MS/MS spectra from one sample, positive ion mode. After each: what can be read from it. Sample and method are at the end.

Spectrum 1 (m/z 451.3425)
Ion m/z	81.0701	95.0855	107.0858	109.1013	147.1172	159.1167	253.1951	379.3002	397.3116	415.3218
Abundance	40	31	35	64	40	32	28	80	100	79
label	C6H9+	C7H11+	C8H11+	C8H13+	C11H15+	C12H15+	-	C27H39O+ (loss of H8O4)	C27H41O2+ (loss of 3 H2O)	C27H43O3+ (loss of 2 H2O)
-> C27H47O5+; most likely C27H46O5 as [M+H]+. No structure assigned. tR 4.0 min.

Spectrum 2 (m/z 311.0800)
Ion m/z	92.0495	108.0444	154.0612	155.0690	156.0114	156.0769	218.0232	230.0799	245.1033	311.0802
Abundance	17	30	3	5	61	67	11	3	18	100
label	C6H6N+	C6H6NO+	C6H8N3O2+	-	C6H6NO2S+	C6H10N3O2+	C6H8N3O4S+ (loss of C6H7N)	-	C12H13N4O2+ (loss of H2O2S)	precursor
-> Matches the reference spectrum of Sulfadimethoxine. Formula C12H14N4O4S, ion [M+H]+, structure COc1cc(NS(=O)(=O)c2ccc(N)cc2)nc(OC)n1. Could also be Sulfadoxine (COc1ncnc(NS(=O)(=O)c2ccc(N)cc2)c1OC). tR 3.6 min.

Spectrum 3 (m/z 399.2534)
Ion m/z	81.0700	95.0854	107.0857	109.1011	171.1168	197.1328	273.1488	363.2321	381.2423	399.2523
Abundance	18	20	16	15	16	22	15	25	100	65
label	C6H9+	C7H11+	C8H11+	C8H13+	C13H15+	C15H17+	C17H21O3+	C25H31O2+ (loss of 2 H2O)	C25H33O3+ (loss of H2O)	precursor
-> Ion formula C25H35O4+; adduct and structure open. tR 4.1 min.

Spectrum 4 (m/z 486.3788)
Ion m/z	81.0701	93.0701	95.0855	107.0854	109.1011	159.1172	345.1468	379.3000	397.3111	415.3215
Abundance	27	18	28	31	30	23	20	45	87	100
label	C6H9+	C7H9+	C7H11+	C8H11+	C8H13+	C12H15+	-	-	C27H41O2+ (loss of H11NO4)	C27H43O3+ (loss of H9NO3)
-> C27H52NO6+; most likely C27H48O6 as [M+NH4]+. No structure assigned. Likely class: Steroids and steroid derivatives. tR 3.7 min.

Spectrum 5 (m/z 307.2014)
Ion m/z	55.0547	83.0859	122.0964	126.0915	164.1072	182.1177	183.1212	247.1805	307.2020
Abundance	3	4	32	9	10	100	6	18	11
label	-	C6H11+	C8H12N+	C7H12NO+	C10H14NO+	C10H16NO2+	-	C15H23N2O+ (loss of C2H4O2)	precursor
-> Best ion formula, uncertain: C17H27N2O3+. tR 4.1 min.

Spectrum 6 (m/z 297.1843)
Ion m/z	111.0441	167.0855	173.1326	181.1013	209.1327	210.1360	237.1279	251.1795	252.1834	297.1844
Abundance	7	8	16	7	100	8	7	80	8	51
label	C6H7O2+	C13H11+	C13H17+	C14H13+	C16H17+ (loss of C4H8O2)	-	C17H17O+ (loss of C3H8O)	C19H23+ (loss of CH2O2)	-	precursor
-> C20H25O2+; most likely C20H24O2 as [M+H]+. No structure assigned. tR 4.1 min.
Possible structures for C20H24O2 [M+H]+ (probability): 44% CC(C)c1ccc2c(c1)CCC1C3=C(CCC21C)C(=O)OC3; 56% something else

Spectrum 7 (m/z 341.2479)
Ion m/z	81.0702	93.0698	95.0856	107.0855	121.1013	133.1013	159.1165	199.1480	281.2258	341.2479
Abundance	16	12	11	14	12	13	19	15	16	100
label	C6H9+	C7H9+	C7H11+	C8H11+	C9H13+	C10H13+	C12H15+	C15H19+	C21H29+ (loss of C2H4O2)	precursor
-> Ion formula C23H33O2+; adduct and structure open. tR 4.2 min.

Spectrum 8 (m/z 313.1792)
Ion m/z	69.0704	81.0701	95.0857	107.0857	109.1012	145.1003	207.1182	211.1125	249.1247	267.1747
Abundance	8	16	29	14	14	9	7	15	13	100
label	C5H9+	C6H9+	C7H11+	C8H11+	C8H13+	C11H13+	-	C15H15O+	-	C19H23O+ (loss of CH2O2)
-> Ion formula C20H25O3+; adduct and structure open. tR 4.0 min.

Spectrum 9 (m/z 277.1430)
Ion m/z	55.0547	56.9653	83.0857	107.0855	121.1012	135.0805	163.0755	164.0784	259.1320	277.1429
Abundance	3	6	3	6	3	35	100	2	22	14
label	-	-	-	C8H11+	-	C9H11O+	C10H11O2+	-	C16H19O3+ (loss of H2O)	precursor
-> Ion formula C16H21O4+; adduct and structure open. tR 3.7 min.

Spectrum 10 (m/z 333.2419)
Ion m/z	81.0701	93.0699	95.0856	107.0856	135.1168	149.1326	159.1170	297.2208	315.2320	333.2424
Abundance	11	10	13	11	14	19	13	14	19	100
label	C6H9+	C7H9+	C7H11+	C8H11+	C10H15+	C11H17+	C12H15+	C21H29O+ (loss of 2 H2O)	C21H31O2+ (loss of H2O)	precursor
-> Ion formula C21H33O3+; adduct and structure open. Likely class: Steroids and steroid derivatives. tR 4.0 min.

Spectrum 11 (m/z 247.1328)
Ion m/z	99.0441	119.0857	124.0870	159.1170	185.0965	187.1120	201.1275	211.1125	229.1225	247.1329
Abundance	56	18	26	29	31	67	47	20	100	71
label	C5H7O2+	C9H11+	-	C12H15+ (loss of C3H4O3)	C13H13O+ (loss of C2H6O2)	C13H15O+ (loss of C2H4O2)	C14H17O+ (loss of CH2O2)	C15H15O+ (loss of 2 H2O)	C15H17O2+ (loss of H2O)	precursor
-> Ion formula C15H19O3+; adduct and structure open. tR 4.0 min.

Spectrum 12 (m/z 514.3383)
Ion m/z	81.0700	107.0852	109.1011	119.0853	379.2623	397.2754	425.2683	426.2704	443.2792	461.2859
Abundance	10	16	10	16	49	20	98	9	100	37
label	C6H9+	C8H11+	C8H13+	C9H11+	C26H35O2+	C26H37O3+	C27H37O4+ (loss of H11NO4)	-	C27H39O5+ (loss of H9NO3)	-
-> C27H48NO8+; most likely C27H44O8 as [M+NH4]+. No structure assigned. tR 3.7 min.

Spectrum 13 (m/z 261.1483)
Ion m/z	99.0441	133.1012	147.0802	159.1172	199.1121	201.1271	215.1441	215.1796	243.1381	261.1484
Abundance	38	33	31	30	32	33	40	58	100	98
label	C5H7O2+	C10H13+	C10H11O+	C12H15+	C14H15O+ (loss of C2H6O2)	C14H17O+ (loss of C2H4O2)	C15H19O+ (loss of CH2O2)	-	C16H19O2+ (loss of H2O)	precursor
-> Ion formula C16H21O3+; adduct and structure open. tR 4.1 min.

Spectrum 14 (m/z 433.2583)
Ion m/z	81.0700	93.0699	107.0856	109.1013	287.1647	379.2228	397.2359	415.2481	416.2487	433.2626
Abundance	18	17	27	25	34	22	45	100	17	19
label	C6H9+	C7H9+	C8H11+	C8H13+	C18H23O3+	-	C25H33O4+ (loss of 2 H2O)	C25H35O5+ (loss of H2O)	-	precursor
-> Ion formula C25H37O6+; adduct and structure open. tR 3.8 min.

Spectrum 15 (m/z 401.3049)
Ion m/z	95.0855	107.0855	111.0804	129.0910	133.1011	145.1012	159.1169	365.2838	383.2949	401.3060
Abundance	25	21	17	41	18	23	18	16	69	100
label	C7H11+	C8H11+	C7H11O+	C7H13O2+	C10H13+	C11H13+	C12H15+	C26H37O+ (loss of 2 H2O)	C26H39O2+ (loss of H2O)	precursor
-> Ion formula C26H41O3+; adduct and structure open. Likely class: Steroids and steroid derivatives. tR 3.8 min.

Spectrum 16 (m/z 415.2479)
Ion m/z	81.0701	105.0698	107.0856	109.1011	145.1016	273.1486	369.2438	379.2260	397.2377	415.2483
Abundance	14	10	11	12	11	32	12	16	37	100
label	C6H9+	C8H9+	C8H11+	C8H13+	C11H13+	C17H21O3+	C24H33O3+ (loss of CH2O2)	C25H31O3+ (loss of 2 H2O)	C25H33O4+ (loss of H2O)	precursor
-> Ion formula C25H35O5+; adduct and structure open. tR 3.7 min.

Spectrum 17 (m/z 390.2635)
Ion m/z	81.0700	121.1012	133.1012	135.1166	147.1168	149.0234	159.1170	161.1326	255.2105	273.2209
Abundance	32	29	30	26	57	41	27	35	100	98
label	C6H9+	C9H13+	C10H13+	C10H15+	C11H15+	C8H5O3+	C12H15+	C12H17+	C19H27+	C19H29O+
-> Ion formula C23H36NO4+; adduct and structure open. tR 3.6 min.

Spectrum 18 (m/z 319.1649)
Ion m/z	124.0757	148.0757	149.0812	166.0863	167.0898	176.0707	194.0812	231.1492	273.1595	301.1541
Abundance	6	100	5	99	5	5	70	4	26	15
label	C7H10NO+	C9H10NO+	-	C9H12NO2+	-	C10H10NO2+	C10H12NO3+	C14H19N2O+ (loss of C3H4O3)	C16H21N2O2+ (loss of CH2O2)	C17H21N2O3+ (loss of H2O)
-> C17H23N2O4+; most likely C17H22N2O4 as [M+H]+. No structure assigned. tR 3.6 min.

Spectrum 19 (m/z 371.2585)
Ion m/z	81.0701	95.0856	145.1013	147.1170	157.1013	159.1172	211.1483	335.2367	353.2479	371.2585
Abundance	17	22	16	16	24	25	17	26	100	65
label	C6H9+	C7H11+	C11H13+	C11H15+	C12H13+	C12H15+	C16H19+	C24H31O+ (loss of 2 H2O)	C24H33O2+ (loss of H2O)	precursor
-> Ion formula C24H35O3+; adduct and structure open. Likely class: Steroids and steroid derivatives. tR 4.2 min.

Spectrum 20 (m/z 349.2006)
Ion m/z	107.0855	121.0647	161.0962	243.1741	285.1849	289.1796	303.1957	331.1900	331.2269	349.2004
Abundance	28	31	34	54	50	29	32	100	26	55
label	C8H11+	C8H9O+	C11H13O+	C17H23O+	C19H25O2+ (loss of CH2O2 + H2O)	C18H25O3+ (loss of C2H4O2)	C19H27O3+ (loss of CH2O2)	C20H27O4+ (loss of H2O)	-	precursor
-> Ion formula C20H29O5+; adduct and structure open. tR 3.8 min.

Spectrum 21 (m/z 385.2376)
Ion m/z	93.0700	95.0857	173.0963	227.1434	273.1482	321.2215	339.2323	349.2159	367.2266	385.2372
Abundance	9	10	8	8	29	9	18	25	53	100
label	C7H9+	C7H11+	C12H13O+	C16H19O+	C17H21O3+	C23H29O+ (loss of CH2O2 + H2O)	C23H31O2+ (loss of CH2O2)	C24H29O2+ (loss of 2 H2O)	C24H31O3+ (loss of H2O)	precursor
-> Ion formula C24H33O4+; adduct and structure open. tR 3.9 min.

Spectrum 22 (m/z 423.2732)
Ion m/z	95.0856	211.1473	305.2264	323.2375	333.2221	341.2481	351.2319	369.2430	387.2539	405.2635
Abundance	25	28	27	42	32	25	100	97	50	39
label	C7H11+	C16H19+	C23H29+	C23H31O+	C24H29O+ (loss of H10O5)	C23H33O2+ (loss of CH6O4)	C24H31O2+ (loss of H8O4)	C24H33O3+ (loss of 3 H2O)	C24H35O4+ (loss of 2 H2O)	C24H37O5+ (loss of H2O)
-> Ion formula C24H39O6+; adduct and structure open. tR 3.9 min.

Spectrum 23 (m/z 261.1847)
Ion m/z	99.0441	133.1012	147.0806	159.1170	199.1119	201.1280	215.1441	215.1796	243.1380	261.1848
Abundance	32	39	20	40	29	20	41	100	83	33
label	C5H7O2+	C10H13+	C10H11O+	C12H15+	C14H15O+ (loss of C3H10O)	C14H17O+ (loss of C3H8O)	C15H19O+ (loss of C2H6O)	C16H23+ (loss of CH2O2)	-	precursor
-> C17H25O2+; most likely C17H24O2 as [M+H]+. No structure assigned. tR 4.1 min.

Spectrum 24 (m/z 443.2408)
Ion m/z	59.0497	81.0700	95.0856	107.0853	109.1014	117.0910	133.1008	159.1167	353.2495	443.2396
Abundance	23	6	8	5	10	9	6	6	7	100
label	C3H7O+	C6H9+	C7H11+	C8H11+	C8H13+	C6H13O2+	C10H13+	C12H15+	-	precursor
-> C24H36NaO6+; most likely C24H36O6 as [M+Na]+. No structure assigned. tR 4.2 min.

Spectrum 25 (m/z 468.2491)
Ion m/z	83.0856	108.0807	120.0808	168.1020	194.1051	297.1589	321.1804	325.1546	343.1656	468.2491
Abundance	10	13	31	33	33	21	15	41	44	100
label	C6H11+	C7H10N+	C8H10N+	C9H14NO2+	C10H14N2O2+•	C18H21N2O2+	C17H25N2O4+	C19H21N2O3+	C19H23N2O4+	precursor
-> Best ion formula, uncertain: C26H34N3O5+. tR 3.8 min.

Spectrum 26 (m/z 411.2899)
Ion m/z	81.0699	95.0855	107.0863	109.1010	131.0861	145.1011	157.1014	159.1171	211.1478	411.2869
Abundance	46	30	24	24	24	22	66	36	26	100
label	C6H9+	C7H11+	C8H11+	C8H13+	C10H11+	C11H13+	C12H13+	C12H15+	C16H19+	precursor
-> Ion formula C27H39O3+; adduct and structure open. tR 4.0 min.

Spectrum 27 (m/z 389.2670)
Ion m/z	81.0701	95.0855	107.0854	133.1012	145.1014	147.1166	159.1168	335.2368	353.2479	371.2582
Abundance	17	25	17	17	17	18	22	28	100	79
label	C6H9+	C7H11+	C8H11+	C10H13+	C11H13+	C11H15+	C12H15+	C24H31O+ (loss of 3 H2O)	C24H33O2+ (loss of 2 H2O)	C24H35O3+ (loss of H2O)
-> Ion formula C24H37O4+; adduct and structure open. tR 3.9 min.

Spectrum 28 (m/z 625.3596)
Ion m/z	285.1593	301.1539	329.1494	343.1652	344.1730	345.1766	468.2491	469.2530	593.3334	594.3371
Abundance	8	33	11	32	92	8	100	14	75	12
label	C17H21N2O2+	C17H21N2O3+	C18H21N2O4+	C19H23N2O4+	C19H24N2O4+•	-	C26H34N3O5+	-	C33H45N4O6+ (loss of CH4O)	-
-> C34H49N4O7+; most likely C34H48N4O7 as [M+H]+. No structure assigned. tR 3.8 min.

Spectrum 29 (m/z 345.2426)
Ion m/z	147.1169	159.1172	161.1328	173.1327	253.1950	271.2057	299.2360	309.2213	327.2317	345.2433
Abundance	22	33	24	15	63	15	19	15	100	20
label	C11H15+	C12H15+	C12H17+	C13H17+	C19H25+ (loss of C3H8O3)	C19H27O+ (loss of C3H6O2)	C21H31O+ (loss of CH2O2)	C22H29O+ (loss of 2 H2O)	C22H31O2+ (loss of H2O)	precursor
-> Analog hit: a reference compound | CC1(C(=O)O)CCCC2(C)C1CCC13CC(CCC21)C1(CO)OC31 | [M+H-H2O]+ | delta +28.0313 | +C2H4. Ion formula C22H33O3+. The link is tentative. tR 4.1 min.

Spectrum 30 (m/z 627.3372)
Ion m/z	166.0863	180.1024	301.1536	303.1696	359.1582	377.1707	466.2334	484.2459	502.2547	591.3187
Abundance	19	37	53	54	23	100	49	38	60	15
label	C9H12NO2+	C10H14NO2+	C17H21N2O3+	C17H23N2O3+	-	C19H25N2O6+	C26H32N3O5+	-	C26H36N3O7+	C33H43N4O6+ (loss of 2 H2O)
-> C33H47N4O8+; most likely C33H46N4O8 as [M+H]+. No structure assigned. tR 3.9 min.

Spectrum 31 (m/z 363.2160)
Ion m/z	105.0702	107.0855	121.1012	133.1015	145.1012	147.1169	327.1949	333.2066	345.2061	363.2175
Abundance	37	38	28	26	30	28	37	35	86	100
label	C8H9+	C8H11+	C9H13+	C10H13+	C11H13+	C11H15+	C21H27O3+ (loss of 2 H2O)	C20H29O4+ (loss of CH2O)	C21H29O4+ (loss of H2O)	precursor
-> Ion formula C21H31O5+; adduct and structure open. tR 3.8 min.

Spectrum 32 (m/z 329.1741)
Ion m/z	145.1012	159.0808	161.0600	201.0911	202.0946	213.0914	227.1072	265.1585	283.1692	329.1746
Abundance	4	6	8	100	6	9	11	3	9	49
label	-	-	C10H9O2+	C13H13O2+	-	C14H13O2+	C15H15O2+	C19H21O+ (loss of CH2O2 + H2O)	C19H23O2+ (loss of CH2O2)	precursor
-> Level 3: related to the [M+H]+ ion of 1,4a-dimethyl-9-oxo-7-propan-2-yl-3,4,10,10a-tetrahydro-2H-phenanthrene-1-carboxylic acid, CC(C)c1ccc2c(c1)C(=O)CC1C(C)(C(=O)O)CCCC21C, with +O -H2 (+13.9793 Da). Likely C20H24O4, observed as [M+H]+. Reads as CH2 oxidized to a carbonyl. The scaffold is a hypothesis. tR 4.0 min.

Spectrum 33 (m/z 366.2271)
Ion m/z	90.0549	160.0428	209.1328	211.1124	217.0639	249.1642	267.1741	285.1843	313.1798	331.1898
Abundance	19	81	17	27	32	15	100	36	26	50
label	-	-	-	-	-	C19H21+	C19H23O+ (loss of CH9NO4)	C19H25O2+ (loss of CH7NO3)	C20H25O3+ (loss of 2 H2O + NH3)	C20H27O4+ (loss of H2O + NH3)
-> Ion formula C20H32NO5+; adduct and structure open. tR 3.8 min.

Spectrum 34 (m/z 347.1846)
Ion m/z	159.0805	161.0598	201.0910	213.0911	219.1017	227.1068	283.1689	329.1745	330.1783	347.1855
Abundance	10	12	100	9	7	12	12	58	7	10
label	C11H11O+	C10H9O2+	C13H13O2+	C14H13O2+	C13H15O3+	C15H15O2+	C19H23O2+ (loss of CH2O2 + H2O)	C20H25O4+ (loss of H2O)	-	precursor
-> Ion formula C20H27O5+; adduct and structure open. Likely class: Prenol lipids. tR 3.9 min.

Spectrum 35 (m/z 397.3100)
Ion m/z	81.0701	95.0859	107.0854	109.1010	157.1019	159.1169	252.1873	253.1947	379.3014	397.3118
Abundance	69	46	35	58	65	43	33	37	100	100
label	C6H9+	C7H11+	C8H11+	C8H13+	C12H13+	C12H15+	C19H24+•	C19H25+	C27H39O+ (loss of H2O)	precursor
-> Ion formula C27H41O2+; adduct and structure open. tR 3.9 min.

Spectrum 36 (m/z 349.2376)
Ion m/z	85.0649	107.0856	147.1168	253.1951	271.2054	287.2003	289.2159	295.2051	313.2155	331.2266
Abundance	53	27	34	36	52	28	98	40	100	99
label	C5H9O+	C8H11+	C11H15+	C19H25+ (loss of C2H8O4)	C19H27O+ (loss of C2H6O3)	C19H27O2+ (loss of C2H6O2)	C19H29O2+ (loss of C2H4O2)	C21H27O+ (loss of 3 H2O)	C21H29O2+ (loss of 2 H2O)	C21H31O3+ (loss of H2O)
-> C21H33O4+; most likely C21H32O4 as [M+H]+. No structure assigned. tR 4.1 min.
Possible structures for C21H32O4 [M+H]+ (probability): 35% CC(=O)C1(O)CCC2C3CCC4CC(O)CCC4(C)C3C(=O)CC21C; 9% CC(=O)C1CCC2C3CCC4CC(O)C(O)CC4(C)C3C(=O)CC12C; 8% Alfadolone, CC12CC(=O)C3C(CCC4CC(O)CCC43C)C1CCC2C(=O)CO; 4% CC(=O)C1CCC2C3CCC4CC(=O)C(O)(O)CC4(C)C3CCC12C; 3% CC(=O)C1CCC2C3CCC4CC5(O)CCC4(C)C3(O5)C(O)CC12C; 41% something else

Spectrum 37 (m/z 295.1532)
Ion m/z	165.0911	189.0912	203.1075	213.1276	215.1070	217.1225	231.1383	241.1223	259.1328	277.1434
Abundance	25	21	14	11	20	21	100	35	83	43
label	-	C12H13O2+	C13H15O2+ (loss of C3H8O3)	C15H17O+ (loss of CH6O4)	C14H15O2+ (loss of C2H8O3)	C14H17O2+ (loss of C2H6O3)	C15H19O2+ (loss of CH2O2 + H2O)	C16H17O2+ (loss of 3 H2O)	C16H19O3+ (loss of 2 H2O)	C16H21O4+ (loss of H2O)
-> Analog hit: Scalesin | C=C1C(=O)OC2C1CCC(=C)C1CCC(O)(CO)C12 | [M+H]+ | delta +30.0106 | +CH2O. Likely C16H22O5, observed as [M+H]+. The link is tentative. tR 4.1 min.

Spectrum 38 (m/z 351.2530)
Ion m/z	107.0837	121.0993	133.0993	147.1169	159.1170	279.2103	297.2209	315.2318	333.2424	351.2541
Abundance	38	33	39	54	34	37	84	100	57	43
label	-	-	-	C11H15+	C12H15+	C21H27+ (loss of H8O4)	C21H29O+ (loss of 3 H2O)	C21H31O2+ (loss of 2 H2O)	C21H33O3+ (loss of H2O)	precursor
-> C21H35O4+; most likely C21H34O4 as [M+H]+. No structure assigned. tR 4.0 min.
Possible structures for C21H34O4 [M+H]+ (probability): 30% 3alpha,20alpha,21-Trihydroxy-5beta-pregnane-11-one, CC12CC(=O)C3C(CCC4CC(O)CCC43C)C1CCC2C(O)CO; 7% Pregnanetriolone, CC(O)C1(O)CCC2C3CCC4CC(O)CCC4(C)C3C(=O)CC21C; 63% something else

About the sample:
Source: Rattus norvegicus
Acquired on: maXis
Study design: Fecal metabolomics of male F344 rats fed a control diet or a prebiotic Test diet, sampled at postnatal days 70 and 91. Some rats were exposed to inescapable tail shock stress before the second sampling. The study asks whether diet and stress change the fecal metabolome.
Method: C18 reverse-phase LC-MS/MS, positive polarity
Material: feces
Project: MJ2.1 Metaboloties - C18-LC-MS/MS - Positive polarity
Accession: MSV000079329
